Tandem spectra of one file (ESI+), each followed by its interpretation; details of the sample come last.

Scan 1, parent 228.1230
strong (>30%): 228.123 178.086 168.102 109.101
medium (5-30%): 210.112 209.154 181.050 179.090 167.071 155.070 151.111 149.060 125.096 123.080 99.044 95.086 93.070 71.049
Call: Likely formula C11H17NO4 ([M+H]+, ion C11H18NO4+). Estimated probability 0.77. tR 20 s.
Peaks: 71.049 C4H7O+; 93.070 C7H9+; 95.086 C7H11+; 99.044 C5H7O2+; 109.101 C8H13+; 123.080 C8H11O+; 125.096 C8H13O+; 149.060 C9H9O2+ loss of C2H9NO2; 151.111 C10H15O+ loss of CH3NO3; 155.070 C8H11O3+ loss of C3H7NO; 167.071 C9H11O3+ loss of C2H7NO; 168.102 C9H14NO2+ loss of C2H4O2; 178.086 C10H12NO2+ loss of CH6O2; 210.112 C11H16NO3+ loss of H2O; 228.123 C11H18NO4+ precursor

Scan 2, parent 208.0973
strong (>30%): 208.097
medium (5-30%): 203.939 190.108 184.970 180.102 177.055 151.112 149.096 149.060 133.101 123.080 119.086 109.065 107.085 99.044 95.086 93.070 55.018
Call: Likely formula C11H13NO3 ([M+H]+, ion C11H14NO3+). Estimated probability 0.77. tR 30 s.
Peaks: 55.018 C3H3O+; 93.070 C7H9+; 95.086 C7H11+; 99.044 C5H7O2+; 107.085 C8H11+; 109.065 C7H9O+ loss of C4H5NO2; 119.086 C9H11+ loss of C2H3NO3; 123.080 C8H11O+ loss of C3H3NO2; 133.101 C10H13+ loss of CHNO3; 149.060 C9H9O2+ loss of C2H5NO; 149.096 C10H13O+ loss of CHNO2; 177.055 C10H9O3+ loss of CH5N; 180.102 C10H14NO2+ loss of CO; 208.097 C11H14NO3+ precursor

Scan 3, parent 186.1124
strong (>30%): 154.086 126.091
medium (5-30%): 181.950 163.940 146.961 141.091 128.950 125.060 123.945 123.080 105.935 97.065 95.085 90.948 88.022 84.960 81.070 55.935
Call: Likely formula C9H15NO3 ([M+H]+, ion C9H16NO3+). Estimated probability 0.96. tR 104 s.
Candidates for C9H15NO3 [M+H]+, with the chance of each: methyl 4-(2-oxopyrrolidin-1-yl)butanoate, COC(=O)CCCN1CCCC1=O 0.24; none of these 0.76
Peaks: 81.070 C6H9+; 95.085 C7H11+ loss of C2H5NO3; 97.065 C6H9O+ loss of C3H7NO2; 123.080 C8H11O+ loss of CH5NO2; 125.060 C7H9O2+ loss of C2H7NO; 126.091 C7H12NO+ loss of C2H4O2; 141.091 C8H13O2+ loss of CH3NO; 154.086 C8H12NO2+ loss of CH4O

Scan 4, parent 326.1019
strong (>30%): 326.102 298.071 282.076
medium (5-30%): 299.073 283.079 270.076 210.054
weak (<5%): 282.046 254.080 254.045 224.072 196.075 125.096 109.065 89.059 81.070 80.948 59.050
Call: Composition C18H16NO5+; not identified further. Estimated probability 0.95. tR 117 s.
Peaks: 196.075 C13H10NO+; 210.054 C13H8NO2+; 224.072 C14H10NO2+; 254.045 C14H8NO4+ loss of C4H8O; 270.076 C15H12NO4+ loss of C3H4O; 282.076 C16H12NO4+ loss of C2H4O; 298.071 C16H12NO5+ loss of C2H4; 326.102 C18H16NO5+ precursor

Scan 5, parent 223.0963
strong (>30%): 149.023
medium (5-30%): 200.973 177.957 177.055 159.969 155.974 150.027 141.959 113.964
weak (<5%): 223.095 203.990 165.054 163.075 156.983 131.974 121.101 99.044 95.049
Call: [M+H]+ of C12H14O4: Diethyl phthalate, CCOC(=O)c1ccccc1C(=O)OCC. Estimated probability 0.93. tR 201 s.
Candidates for C12H14O4 [M+H]+, with the chance of each: Diethyl phthalate, CCOC(=O)c1ccccc1C(=O)OCC 0.93; none of these 0.07
Peaks: 149.023 C8H5O3+ loss of C4H10O; 177.055 C10H9O3+ loss of C2H6O; 223.095 C12H15O4+ precursor

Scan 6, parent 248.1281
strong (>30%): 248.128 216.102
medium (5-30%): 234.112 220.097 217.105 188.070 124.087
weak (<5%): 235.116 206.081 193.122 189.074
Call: Likely formula C14H17NO3 ([M+H]+, ion C14H18NO3+). Estimated probability 0.90. tR 248 s.
Peaks: 188.070 C11H10NO2+ loss of C3H8O; 193.122 C12H17O2+ loss of C2HNO; 206.081 C11H12NO3+ loss of C3H6; 216.102 C13H14NO2+ loss of CH4O; 220.097 C12H14NO3+ loss of C2H4; 234.112 C13H16NO3+ loss of CH2; 248.128 C14H18NO3+ precursor

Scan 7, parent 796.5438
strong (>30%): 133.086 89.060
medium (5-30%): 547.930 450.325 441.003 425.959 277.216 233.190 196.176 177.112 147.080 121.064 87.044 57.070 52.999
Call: Likely formula C40H74O14 ([M+NH4]+, ion C40H78NO14+). Estimated probability 0.94. tR 250 s.
Candidates for C40H74O14 [M+NH4]+, with the chance of each: Triton X-100.13, CC(C)(C)CC(C)(C)c1ccc(OCCOCCOCCOCCOCCOCCOCCOCCOCCOCCOCCOCCOCCO)cc1 0.48; CCCCCCCCc1ccc(OCCOCCOCCOCCOCCOCCOCCOCCOCCOCCOCCOCCOCCO)cc1 0.15; none of these 0.37
Peaks: 57.070 C4H9+; 87.044 C4H7O2+; 89.060 C4H9O2+; 121.064 C8H9O+; 133.086 C6H13O3+; 147.080 C10H11O+; 177.112 C8H17O4+; 233.190 C16H25O+; 277.216 C18H29O2+

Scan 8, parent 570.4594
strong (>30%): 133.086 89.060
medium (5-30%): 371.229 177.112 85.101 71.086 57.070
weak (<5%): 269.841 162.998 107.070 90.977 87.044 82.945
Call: Likely formula C29H60O9 ([M+NH4]+, ion C29H64NO9+). Estimated probability 0.93. tR 284 s.
Candidates for C29H60O9 [M+NH4]+, with the chance of each: CCCCCCCCCCCC(C)OCCOCCOCCOCCOCCOCCOCCOCCO 0.26; CCCCCCCCCCCCCOCCOCCOCCOCCOCCOCCOCCOCCO 0.14; CCCCCCCCCCC(CC)OCCOCCOCCOCCOCCOCCOCCOCCO (in silico) 0.04; CCCCCCC(CCCCCC)OCCOCCOCCOCCOCCOCCOCCOCCO (in silico) 0.03; none of these 0.53
Peaks: 57.070 C4H9+; 71.086 C5H11+; 85.101 C6H13+; 89.060 C4H9O2+; 133.086 C6H13O3+; 177.112 C8H17O4+; 371.229 C16H35O9+

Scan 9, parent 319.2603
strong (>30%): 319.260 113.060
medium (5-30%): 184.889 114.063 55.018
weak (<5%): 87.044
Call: Composition C19H36NaO2+; not identified further. This ion alone may not settle the call. Estimated probability 0.95. tR 297 s.
Peaks: 55.018 C3H3O+; 113.060 C6H9O2+; 319.260 C19H36NaO2+ precursor

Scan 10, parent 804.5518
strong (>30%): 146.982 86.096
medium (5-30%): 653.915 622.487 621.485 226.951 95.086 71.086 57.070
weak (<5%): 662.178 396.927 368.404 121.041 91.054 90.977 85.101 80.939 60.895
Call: Likely formula C44H80NO8P ([M+Na]+, ion C44H80NNaO8P+). Likely class: Glycerophospholipids. Estimated probability 0.90. tR 315 s.
Peaks: 57.070 C4H9+; 71.086 C5H11+; 85.101 C6H13+; 86.096 C5H12N+; 91.054 C7H7+; 95.086 C7H11+; 146.982 C2H5NaO4P+

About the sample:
Sample origin: Homo sapiens
Instrument: Q Exactive
Run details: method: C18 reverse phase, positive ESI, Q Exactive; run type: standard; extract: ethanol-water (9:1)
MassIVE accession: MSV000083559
